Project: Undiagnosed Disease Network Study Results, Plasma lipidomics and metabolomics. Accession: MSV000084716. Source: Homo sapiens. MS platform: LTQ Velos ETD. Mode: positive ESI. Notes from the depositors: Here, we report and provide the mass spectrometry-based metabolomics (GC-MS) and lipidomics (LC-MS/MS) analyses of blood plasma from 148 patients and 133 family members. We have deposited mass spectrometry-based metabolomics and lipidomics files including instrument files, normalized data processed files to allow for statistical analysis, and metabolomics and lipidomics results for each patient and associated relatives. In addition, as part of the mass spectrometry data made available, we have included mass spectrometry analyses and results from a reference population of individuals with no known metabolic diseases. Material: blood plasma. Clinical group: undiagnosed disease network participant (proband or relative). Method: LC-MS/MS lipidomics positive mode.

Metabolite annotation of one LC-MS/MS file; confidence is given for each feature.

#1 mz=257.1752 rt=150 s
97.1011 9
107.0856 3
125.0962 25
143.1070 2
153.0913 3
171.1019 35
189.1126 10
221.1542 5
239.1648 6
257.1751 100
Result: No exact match. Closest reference: Azelaic acid, O=C(O)CCCCCCCC(=O)O ([M+H]+ 189.1121), shifted by +68.0626 (+C5H8). Likely C14H24O4, observed as [M+H]+. Treat the relationship as a lead only.
Fragment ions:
- 97.1011 C7H13+ (C7H12O4 lost)
- 107.0856 C8H11+ (C6H14O4 lost)
- 125.0962 C8H13O+ (C6H12O3 lost)
- 143.1070 C8H15O2+ (C6H10O2 lost)
- 153.0913 C9H13O2+ (C5H12O2 lost)
- 171.1019 C9H15O3+ (C5H10O lost)
- 221.1542 C14H21O2+ (2 H2O lost)
- 239.1648 C14H23O3+ (H2O lost)
- 257.1751 precursor

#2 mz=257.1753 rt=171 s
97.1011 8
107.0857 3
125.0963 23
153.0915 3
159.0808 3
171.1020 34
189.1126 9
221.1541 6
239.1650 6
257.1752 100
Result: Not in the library, but it fragments like Azelaic acid (O=C(O)CCCCCCCC(=O)O) offset by +68.0626 = +C5H8. Formula C14H24O4, [M+H]+. The scaffold is a hypothesis.
Fragment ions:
- 97.1011 C7H13+ (C7H12O4 lost)
- 107.0857 C8H11+ (C6H14O4 lost)
- 125.0963 C8H13O+ (C6H12O3 lost)
- 153.0915 C9H13O2+ (C5H12O2 lost)
- 171.1020 C9H15O3+ (C5H10O lost)
- 221.1541 C14H21O2+ (2 H2O lost)
- 239.1650 C14H23O3+ (H2O lost)
- 257.1752 precursor

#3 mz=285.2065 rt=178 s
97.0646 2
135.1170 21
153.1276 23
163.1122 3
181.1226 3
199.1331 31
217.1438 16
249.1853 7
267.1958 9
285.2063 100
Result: Ion C16H29O4+, likely [M+H]+ of C16H28O4; structure open.
Fragment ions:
- 97.0646 C6H9O+ (C10H20O3 lost)
- 135.1170 C10H15+ (C6H14O4 lost)
- 153.1276 C10H17O+ (C6H12O3 lost)
- 181.1226 C11H17O2+ (C5H12O2 lost)
- 199.1331 C11H19O3+ (C5H10O lost)
- 217.1438 C11H21O4+ (C5H8 lost)
- 249.1853 C16H25O2+ (2 H2O lost)
- 267.1958 C16H27O3+ (H2O lost)
- 285.2063 precursor
Structure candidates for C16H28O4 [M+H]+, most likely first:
- 1,7-dioxacyclooctadecane-8,18-dione, O=C1CCCCCCCCCC(=O)OCCCCCO1: 0.39
- 3,3-dimethyl-1,5-dioxacyclohexadecane-6,16-dione, CC1(C)COC(=O)CCCCCCCCCC(=O)OC1: 0.36
- none of these: 0.25

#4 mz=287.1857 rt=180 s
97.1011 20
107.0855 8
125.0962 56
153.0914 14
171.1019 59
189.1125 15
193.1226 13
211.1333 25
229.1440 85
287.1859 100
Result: Ion C15H27O5+; neutral C15H26O5, RDBE 3; structure open.
Fragment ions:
- 97.1011 C7H13+ (C8H14O5 lost)
- 107.0855 C8H11+ (C7H16O5 lost)
- 125.0962 C8H13O+ (C7H14O4 lost)
- 153.0914 C9H13O2+ (C6H14O3 lost)
- 171.1019 C9H15O3+ (C6H12O2 lost)
- 189.1125 C9H17O4+ (C6H10O lost)
- 193.1226 C12H17O2+ (C3H10O3 lost)
- 211.1333 C12H19O3+ (C3H8O2 lost)
- 229.1440 C12H21O4+ (C3H6O lost)
- 287.1859 precursor

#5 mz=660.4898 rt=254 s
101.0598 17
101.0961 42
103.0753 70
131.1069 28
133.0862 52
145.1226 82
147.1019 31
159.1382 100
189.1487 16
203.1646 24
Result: Ion C32H70NO12+, likely [M+NH4]+ of C32H66O12; structure open. Likely class: Organooxygen compounds.
Fragment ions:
- 101.0598 C5H9O2+
- 101.0961 C6H13O+
- 103.0753 C5H11O2+
- 131.1069 C7H15O2+
- 133.0862 C6H13O3+
- 145.1226 C8H17O2+
- 147.1019 C7H15O3+
- 159.1382 C9H19O2+
- 189.1487 C10H21O3+
- 203.1646 C11H23O3+

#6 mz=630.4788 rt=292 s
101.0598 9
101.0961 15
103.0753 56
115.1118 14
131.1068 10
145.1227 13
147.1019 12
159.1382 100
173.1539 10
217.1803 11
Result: Ion C31H68NO11+, likely [M+NH4]+ of C31H64O11; structure open. Likely class: Organooxygen compounds.
Fragment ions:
- 101.0598 C5H9O2+
- 101.0961 C6H13O+
- 103.0753 C5H11O2+
- 115.1118 C7H15O+
- 131.1068 C7H15O2+
- 145.1227 C8H17O2+
- 147.1019 C7H15O3+
- 159.1382 C9H19O2+
- 173.1539 C10H21O2+
- 217.1803 C12H25O3+

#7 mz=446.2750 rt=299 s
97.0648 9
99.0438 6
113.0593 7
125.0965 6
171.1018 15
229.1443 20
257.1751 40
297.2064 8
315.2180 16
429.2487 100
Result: Ion formula C22H40NO8+; adduct and structure open. Another ion of the same compound would help confirm this.
Fragment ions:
- 97.0648 C6H9O+
- 99.0438 C5H7O2+
- 113.0593 C6H9O2+
- 125.0965 C8H13O+
- 171.1018 C9H15O3+
- 229.1443 C12H21O4+
- 257.1751 C14H25O4+ (C8H15NO4 lost)
- 297.2064 C17H29O4+ (C5H11NO4 lost)
- 315.2180 C17H31O5+ (C5H9NO3 lost)
- 429.2487 C22H37O8+ (NH3 lost)

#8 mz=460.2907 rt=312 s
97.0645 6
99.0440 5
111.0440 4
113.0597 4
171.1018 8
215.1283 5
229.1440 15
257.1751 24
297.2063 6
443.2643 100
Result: Formula C23H38O8 ([M+NH4]+), rings plus double bonds: 5. No structure assigned.
Fragment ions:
- 97.0645 C6H9O+
- 99.0440 C5H7O2+
- 111.0440 C6H7O2+
- 171.1018 C9H15O3+
- 215.1283 C11H19O4+
- 229.1440 C12H21O4+
- 257.1751 C14H25O4+
- 297.2063 C17H29O4+ (C6H13NO4 lost)
- 443.2643 C23H39O8+ (NH3 lost)

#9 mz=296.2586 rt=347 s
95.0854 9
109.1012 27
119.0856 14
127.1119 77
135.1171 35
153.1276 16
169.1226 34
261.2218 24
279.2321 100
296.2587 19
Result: Ion formula C18H34NO2+; adduct and structure open.
Fragment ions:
- 95.0854 C7H11+
- 109.1012 C8H13+ (C10H21NO2 lost)
- 119.0856 C9H11+ (C9H23NO2 lost)
- 127.1119 C8H15O+ (C10H19NO lost)
- 135.1171 C10H15+ (C8H19NO2 lost)
- 153.1276 C10H17O+ (C8H17NO lost)
- 169.1226 C10H17O2+ (C8H17N lost)
- 261.2218 C18H29O+ (H2O + NH3 lost)
- 279.2321 C18H31O2+ (NH3 lost)
- 296.2587 precursor

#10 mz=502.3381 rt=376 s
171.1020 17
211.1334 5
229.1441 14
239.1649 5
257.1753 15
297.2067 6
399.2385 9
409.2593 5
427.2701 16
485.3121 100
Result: Ion C26H48NO8+, likely [M+NH4]+ of C26H44O8; structure open.
Fragment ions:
- 171.1020 C9H15O3+
- 211.1334 C12H19O3+
- 229.1441 C12H21O4+
- 239.1649 C14H23O3+
- 257.1753 C14H25O4+
- 297.2067 C17H29O4+
- 399.2385 C21H35O7+ (C5H13NO lost)
- 409.2593 C23H37O6+ (C3H11NO2 lost)
- 427.2701 C23H39O7+ (C3H9NO lost)
- 485.3121 C26H45O8+ (NH3 lost)

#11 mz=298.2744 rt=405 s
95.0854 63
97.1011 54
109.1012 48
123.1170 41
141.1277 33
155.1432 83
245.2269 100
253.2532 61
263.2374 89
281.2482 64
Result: Ion formula C18H36NO2+; adduct and structure open. Likely class: Fatty Acyls.
Fragment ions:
- 95.0854 C7H11+
- 97.1011 C7H13+
- 109.1012 C8H13+ (C10H23NO2 lost)
- 123.1170 C9H15+ (C9H21NO2 lost)
- 141.1277 C9H17O+ (C9H19NO lost)
- 155.1432 C10H19O+ (C8H17NO lost)
- 245.2269 C18H29+ (2 H2O + NH3 lost)
- 253.2532 C17H33O+ (CH3NO lost)
- 263.2374 C18H31O+ (H2O + NH3 lost)
- 281.2482 C18H33O2+ (NH3 lost)
Structure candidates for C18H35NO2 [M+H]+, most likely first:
- CCCCCCCCCC(=O)CCCCCCCC(N)=O (in silico): 0.13
- 10-oxooctadecanamide, CCCCCCCCC(=O)CCCCCCCCC(N)=O: 0.03
- none of these: 0.84

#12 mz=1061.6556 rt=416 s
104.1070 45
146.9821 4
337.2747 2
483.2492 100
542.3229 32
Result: Ion formula C52H100N2NaO14P2+; adduct and structure open. Likely class: Glycerophospholipids.
Fragment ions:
- 104.1070 C5H14NO+
- 146.9821 C2H5NaO4P+

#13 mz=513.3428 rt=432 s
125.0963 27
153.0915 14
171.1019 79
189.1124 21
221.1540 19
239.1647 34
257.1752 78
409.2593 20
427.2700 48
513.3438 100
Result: Tentative composition C28H49O8+.
Fragment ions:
- 125.0963 C8H13O+
- 153.0915 C9H13O2+
- 171.1019 C9H15O3+
- 189.1124 C9H17O4+
- 221.1540 C14H21O2+
- 239.1647 C14H23O3+
- 257.1752 C14H25O4+
- 409.2593 C23H37O6+ (C5H12O2 lost)
- 427.2700 C23H39O7+ (C5H10O lost)
- 513.3438 precursor

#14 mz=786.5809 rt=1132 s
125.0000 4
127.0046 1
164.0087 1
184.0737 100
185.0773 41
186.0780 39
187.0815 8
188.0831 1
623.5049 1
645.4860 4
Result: Unassigned.

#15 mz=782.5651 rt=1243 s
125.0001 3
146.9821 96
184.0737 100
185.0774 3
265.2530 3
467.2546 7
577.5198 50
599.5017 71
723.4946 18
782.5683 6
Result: Ion formula C42H82NNaO8P+; adduct and structure open. Likely class: Glycerophospholipids.
Fragment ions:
- 146.9821 C2H5NaO4P+
- 467.2546 C23H41NaO6P+
- 723.4946 C39H73NaO8P+ (C3H9N lost)
- 782.5683 precursor

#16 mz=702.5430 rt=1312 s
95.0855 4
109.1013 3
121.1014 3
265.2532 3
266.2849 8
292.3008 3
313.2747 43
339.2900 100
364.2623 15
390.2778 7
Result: Ion formula C39H77NO7P+; adduct and structure open. Likely class: Glycerophospholipids.
Fragment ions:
- 95.0855 C7H11+
- 266.2849 C18H36N+
- 313.2747 C19H37O3+
- 339.2900 C21H39O3+
- 390.2778 C20H41NO4P+

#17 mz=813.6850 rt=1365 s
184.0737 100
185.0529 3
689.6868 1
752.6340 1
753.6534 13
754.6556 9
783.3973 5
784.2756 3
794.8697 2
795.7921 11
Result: SM 42:2;O2, C47H93N2O6P, [M+H]+; sphingomyelin by its class-specific fragments.
Fragment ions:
- 184.0737 C5H15NO4P+
- 753.6534 C46H90O5P+ (CH4N2O lost)

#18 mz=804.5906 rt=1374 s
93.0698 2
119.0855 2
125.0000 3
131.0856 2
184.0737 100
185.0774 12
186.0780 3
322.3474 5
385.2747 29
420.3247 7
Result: Ion formula C47H83NO7P+; adduct and structure open. Likely class: Glycerophospholipids.
Fragment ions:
- 184.0737 C5H15NO4P+
- 322.3474 C22H44N+
- 385.2747 C25H37O3+

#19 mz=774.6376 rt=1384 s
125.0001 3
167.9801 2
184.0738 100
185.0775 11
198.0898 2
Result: Lipid: PC O-36:1 (C44H88NO7P, [M+H]+).
Fragment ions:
- 184.0738 C5H15NO4P+

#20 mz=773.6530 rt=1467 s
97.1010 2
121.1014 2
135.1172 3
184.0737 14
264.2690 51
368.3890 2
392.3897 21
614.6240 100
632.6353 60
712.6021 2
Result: Ion formula C44H90N2O6P+; adduct and structure open. Likely class: Organic phosphoric acids and derivatives.
Fragment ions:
- 184.0737 C5H15NO4P+
- 264.2690 C18H34N+
- 392.3897 C26H50NO+
- 614.6240 C42H80NO+ (C2H10NO5P lost)
- 632.6353 C42H82NO2+ (C2H8NO4P lost)
